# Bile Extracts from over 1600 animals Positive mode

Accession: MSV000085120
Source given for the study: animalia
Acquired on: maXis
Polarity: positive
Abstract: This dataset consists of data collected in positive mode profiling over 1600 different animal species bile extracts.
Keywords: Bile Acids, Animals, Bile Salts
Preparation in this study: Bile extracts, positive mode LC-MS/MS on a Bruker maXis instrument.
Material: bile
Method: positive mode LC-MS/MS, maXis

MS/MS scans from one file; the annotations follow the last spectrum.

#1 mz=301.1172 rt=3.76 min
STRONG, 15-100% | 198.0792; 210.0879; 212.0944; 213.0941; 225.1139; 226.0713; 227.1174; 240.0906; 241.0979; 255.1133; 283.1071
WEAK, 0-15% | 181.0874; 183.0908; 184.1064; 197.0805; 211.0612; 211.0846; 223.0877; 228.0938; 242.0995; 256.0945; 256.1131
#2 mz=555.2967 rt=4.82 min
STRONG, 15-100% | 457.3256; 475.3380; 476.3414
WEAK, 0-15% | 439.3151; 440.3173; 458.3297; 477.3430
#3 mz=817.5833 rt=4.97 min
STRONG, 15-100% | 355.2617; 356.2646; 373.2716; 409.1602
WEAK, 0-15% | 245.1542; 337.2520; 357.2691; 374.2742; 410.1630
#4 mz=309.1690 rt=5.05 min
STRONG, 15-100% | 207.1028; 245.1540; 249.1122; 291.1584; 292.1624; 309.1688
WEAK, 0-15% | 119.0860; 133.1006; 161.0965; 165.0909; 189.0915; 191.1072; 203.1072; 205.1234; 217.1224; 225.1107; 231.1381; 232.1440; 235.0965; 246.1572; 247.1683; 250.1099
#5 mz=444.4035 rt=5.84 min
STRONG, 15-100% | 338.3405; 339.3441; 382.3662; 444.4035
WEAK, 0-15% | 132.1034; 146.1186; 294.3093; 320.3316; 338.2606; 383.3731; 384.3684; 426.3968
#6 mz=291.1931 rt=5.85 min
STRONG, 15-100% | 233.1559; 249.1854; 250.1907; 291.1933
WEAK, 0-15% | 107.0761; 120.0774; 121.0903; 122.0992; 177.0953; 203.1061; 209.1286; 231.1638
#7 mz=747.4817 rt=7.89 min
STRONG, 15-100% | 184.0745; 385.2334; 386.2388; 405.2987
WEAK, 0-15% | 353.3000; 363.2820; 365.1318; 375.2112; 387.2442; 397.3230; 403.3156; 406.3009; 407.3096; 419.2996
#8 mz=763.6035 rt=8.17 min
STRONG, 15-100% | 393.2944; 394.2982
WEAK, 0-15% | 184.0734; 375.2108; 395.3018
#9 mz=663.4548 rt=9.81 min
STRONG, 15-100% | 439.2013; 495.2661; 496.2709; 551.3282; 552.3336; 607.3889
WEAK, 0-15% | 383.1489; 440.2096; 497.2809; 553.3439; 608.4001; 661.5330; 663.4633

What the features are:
1 (301.1172): C16H17N2O4+; most likely C16H16N2O4 as [M+H]+. No structure assigned.
Peak assignments: 183.0908 = C12H11N2+; 197.0805 = C10H13O4+; 211.0846 = C13H11N2O+ (C3H6O3 lost); 223.0877 = C14H11N2O+ (C2H6O3 lost); 227.1174 = C14H15N2O+ (C2H2O3 lost); 241.0979 = C14H13N2O2+ (C2H4O2 lost); 255.1133 = C15H15N2O2+ (CH2O2 lost); 256.0945 = C15H14NO3+ (CH3NO lost); 283.1071 = C16H15N2O3+ (H2O lost)
2 (555.2967): C27H48NaO8S+; most likely C27H48O8S as [M+Na]+. No structure assigned. Class: Steroids and steroid derivatives.
Peak assignments: 457.3256 = C27H46NaO4+ (H2O4S lost); 475.3380 = C27H48NaO5+ (SO3 lost)
3 (817.5833): The ion is C48H81O10+.
Peak assignments: 337.2520 = C24H33O+; 355.2617 = C24H35O2+; 373.2716 = C24H37O3+
Chance of each structure for C24H40O5 [2M+H]+: cholic acid, CC(CCC(=O)O)C1CCC2C3C(O)CC4CC(O)CCC4(C)C3CC(O)C12C 0.30; avicholic acid, CC(CCC(=O)O)C1C(O)CC2C3C(O)CC4CC(O)CCC4(C)C3CCC21C 0.06; 1,3,12-Trihydroxycholan-24-oic acid, CC(CCC(=O)O)C1CCC2C3CCC4CC(O)CC(O)C4(C)C3CC(O)C12C 0.05; Cygnocholic acid, CC(CCC(=O)O)C1CC(O)C2C3C(O)CC4CC(O)CCC4(C)C3CCC12C 0.04; 6a,12a-Dihydroxylithocholic acid, CC(CCC(=O)O)C1CCC2C3CC(O)C4CC(O)CCC4(C)C3CC(O)C12C 0.03; not listed 0.52
4 (309.1690): C17H25O5+; most likely C17H24O5 as [M+H]+. No structure assigned.
Peak assignments: 119.0860 = C9H11+; 133.1006 = C10H13+; 161.0965 = C11H13O+; 165.0909 = C10H13O2+; 189.0915 = C12H13O2+; 191.1072 = C12H15O2+; 203.1072 = C13H15O2+; 205.1234 = C13H17O2+; 207.1028 = C12H15O3+; 217.1224 = C14H17O2+ (C3H8O3 lost); 225.1107 = C12H17O4+ (C5H8O lost); 231.1381 = C15H19O2+ (C2H6O3 lost); 235.0965 = C13H15O4+ (C4H10O lost); 245.1540 = C16H21O2+ (CH2O2 + H2O lost); 247.1683 = C16H23O2+ (CH2O3 lost); 249.1122 = C14H17O4+ (C3H8O lost); 291.1584 = C17H23O4+ (H2O lost); 309.1688 = C17H25O5+ precursor
5 (444.4035): The ion is C26H54NO4+. Class: Organonitrogen compounds.
Peak assignments: 146.1186 = C7H16NO2+; 338.3405 = C22H44NO+; 382.3662 = C24H48NO2+ (C2H6O2 lost); 426.3968 = C26H52NO3+ (H2O lost); 444.4035 = C26H54NO4+ precursor
6 (291.1931): The ion is C18H27O3+.
Peak assignments: 203.1061 = C13H15O2+ (C5H12O lost); 249.1854 = C16H25O2+ (C2H2O lost); 291.1933 = C18H27O3+ precursor
7 (747.4817): The ion is C44H68NaO8+. Class: Benzene and substituted derivatives.
Peak assignments: 353.3000 = C20H42NaO3+; 403.3156 = C24H44NaO3+; 407.3096 = C23H44NaO4+
8 (763.6035): The ion is C44H84NaO8+.
Peak assignments: 393.2944 = C22H42NaO4+
9 (663.4548): Tris(2,4-di-tert-butylphenyl)phosphate, C42H63O4P, [M+H]+, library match (level 2). SMILES CC(C)(C)c1ccc(OP(=O)(Oc2ccc(C(C)(C)C)cc2C(C)(C)C)Oc2ccc(C(C)(C)C)cc2C(C)(C)C)c(C(C)(C)C)c1. Compound class: Organic acids and derivatives > Organic phosphoric acids and derivatives.
Peak assignments: 439.2013 = C26H32O4P+; 495.2661 = C30H40O4P+; 551.3282 = C34H48O4P+; 607.3889 = C38H56O4P+ (C4H8 lost)
